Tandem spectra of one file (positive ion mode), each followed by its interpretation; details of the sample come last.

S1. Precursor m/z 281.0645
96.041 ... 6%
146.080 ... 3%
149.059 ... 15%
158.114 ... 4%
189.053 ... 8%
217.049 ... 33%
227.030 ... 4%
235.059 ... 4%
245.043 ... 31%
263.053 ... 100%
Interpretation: Ion C13H13O7+, likely [M+H]+ of C13H12O7; structure open. RT 1.0 min.
Peaks: m/z 149.059 C9H9O2+; m/z 189.053 C11H9O3+; m/z 217.049 C12H9O4+; m/z 245.043 C13H9O5+; m/z 263.053 C13H11O6+

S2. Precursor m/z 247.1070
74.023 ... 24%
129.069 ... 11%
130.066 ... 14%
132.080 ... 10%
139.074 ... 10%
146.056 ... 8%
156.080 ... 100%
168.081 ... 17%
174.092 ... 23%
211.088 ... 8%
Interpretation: Ion C13H15N2O3+, likely [M+H]+ of C13H14N2O3; structure open. RT 1.0 min.
Ranked candidates for C13H14N2O3 [M+H]+: O=C(O)C1Cc2c([nH]c3ccccc23)C(CO)N1 0.43; 3-amino-5-(hydroxymethyl)-4-(1H-indol-3-yl)oxolan-2-one, NC1C(=O)OC(CO)C1c1c[nH]c2ccccc12 0.07; 3-(3-acetylindol-3-yl)-2-aminopropanoic acid, CC(=O)C1(CC(N)C(=O)O)C=Nc2ccccc21 0.04; other 0.46
Peaks: m/z 74.023 C2H4NO2+; m/z 129.069 C10H9+; m/z 130.066 C9H8N+; m/z 132.080 C9H10N+; m/z 139.074 C8H11O2+; m/z 156.080 C11H10N+; m/z 168.081 C12H10N+; m/z 174.092 C11H12NO+; m/z 211.088 C13H11N2O+

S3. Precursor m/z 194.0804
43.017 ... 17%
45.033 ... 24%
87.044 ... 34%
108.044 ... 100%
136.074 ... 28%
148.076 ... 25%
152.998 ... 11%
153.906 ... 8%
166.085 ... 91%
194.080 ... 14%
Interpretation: Ion formula probably C10H12NO3+. RT 1.1 min.
Ranked candidates: CCC1C(=O)OCc2ccc(C=O)n21 as [M+H]+ 0.24; 4-[2-formyl-5-(hydroxymethyl)pyrrol-1-yl]butanoic acid, O=Cc1ccc(CO)n1CCCC(=O)O as [M+H-H2O]+ 0.13; other 0.63
Peaks: m/z 43.017 C2H3O+; m/z 45.033 C2H5O+; m/z 87.044 C4H7O2+; m/z 108.044 C6H6NO+; m/z 136.074 C8H10NO+; m/z 148.076 C9H10NO+; m/z 166.085 C9H12NO2+; m/z 194.080 C10H12NO3+ (precursor)

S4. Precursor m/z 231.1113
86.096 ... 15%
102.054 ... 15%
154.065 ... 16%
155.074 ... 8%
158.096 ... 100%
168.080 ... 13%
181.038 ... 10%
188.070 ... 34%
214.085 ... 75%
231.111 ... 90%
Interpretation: Tentative: Tetrahydroharman-3-carboxylic acid (C13H14N2O2, [M+H]+), CC1NC(C(=O)O)Cc2c1[nH]c1ccccc21, or a close isomer. Compound class: Harmala alkaloids. RT 1.1 min.
Peaks: m/z 102.054 C4H8NO2+; m/z 154.065 C11H8N+; m/z 158.096 C11H12N+; m/z 168.080 C12H10N+; m/z 188.070 C11H10NO2+; m/z 214.085 C13H12NO2+; m/z 231.111 C13H15N2O2+ (precursor)

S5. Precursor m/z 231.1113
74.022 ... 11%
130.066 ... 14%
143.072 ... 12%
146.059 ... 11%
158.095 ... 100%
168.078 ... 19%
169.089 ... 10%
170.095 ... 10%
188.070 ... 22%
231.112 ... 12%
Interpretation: Formula C13H14N2O2, ion [M+H]+. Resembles Tetrahydroharman-3-carboxylic acid (C1c2c([nH]c3ccccc23)C(C)NC1C(=O)O) but not peak for peak; possibly an isomer. RT 1.1 min.
Peaks: m/z 74.022 C2H4NO2+; m/z 130.066 C9H8N+; m/z 146.059 C9H8NO+; m/z 158.095 C11H12N+; m/z 168.078 C12H10N+; m/z 170.095 C12H12N+; m/z 188.070 C11H10NO2+; m/z 231.112 C13H15N2O2+ (precursor)

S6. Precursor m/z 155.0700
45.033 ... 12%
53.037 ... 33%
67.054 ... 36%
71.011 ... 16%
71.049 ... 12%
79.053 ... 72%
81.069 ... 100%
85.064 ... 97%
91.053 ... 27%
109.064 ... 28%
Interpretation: Ion formula C8H11O3+; adduct and structure open. RT 1.1 min.
Peaks: m/z 45.033 C2H5O+; m/z 53.037 C4H5+; m/z 67.054 C5H7+; m/z 71.011 C3H3O2+; m/z 71.049 C4H7O+; m/z 79.053 C6H7+; m/z 81.069 C6H9+; m/z 85.064 C5H9O+; m/z 91.053 C7H7+; m/z 109.064 C7H9O+

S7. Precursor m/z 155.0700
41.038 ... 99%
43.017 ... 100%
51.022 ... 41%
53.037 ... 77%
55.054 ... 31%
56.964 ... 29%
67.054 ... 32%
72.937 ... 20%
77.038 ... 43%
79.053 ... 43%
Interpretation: Ion formula C8H11O3+; adduct and structure open. RT 1.1 min.
Peaks: m/z 41.038 C3H5+; m/z 43.017 C2H3O+; m/z 51.022 C4H3+; m/z 53.037 C4H5+; m/z 55.054 C4H7+; m/z 67.054 C5H7+; m/z 77.038 C6H5+; m/z 79.053 C6H7+

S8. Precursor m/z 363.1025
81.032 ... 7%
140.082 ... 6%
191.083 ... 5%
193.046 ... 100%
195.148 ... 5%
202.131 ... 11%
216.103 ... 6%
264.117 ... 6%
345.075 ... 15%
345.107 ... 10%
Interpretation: Unassigned. RT 1.2 min.

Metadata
Species: Penicillium atrosanguineum
Mass spectrometer: 6545 Q-TOF LC/MS
Study design: Wild type Penicillium species were grown on different media to find what triggers production of the pigment phoenicin. Runs cover several media for P. atrosanguineum, and CY30 versus CY90 media for four species.
Preparation in this study: Cultures grown 11 days at 25 C, extracted with methanol or diluted in acetonitrile, analysed by LC-MS on an Agilent 6545 Q-TOF.
Sample metadata: medium: MEA-OX; genotype: wild type; extract: methanol 1:1; time: 11 days; strain: 34669
Dataset: Phoenicin switch: Penicillium atrosanguineum on various growth media dataset 2
Tags: Penicillium, phoenicin
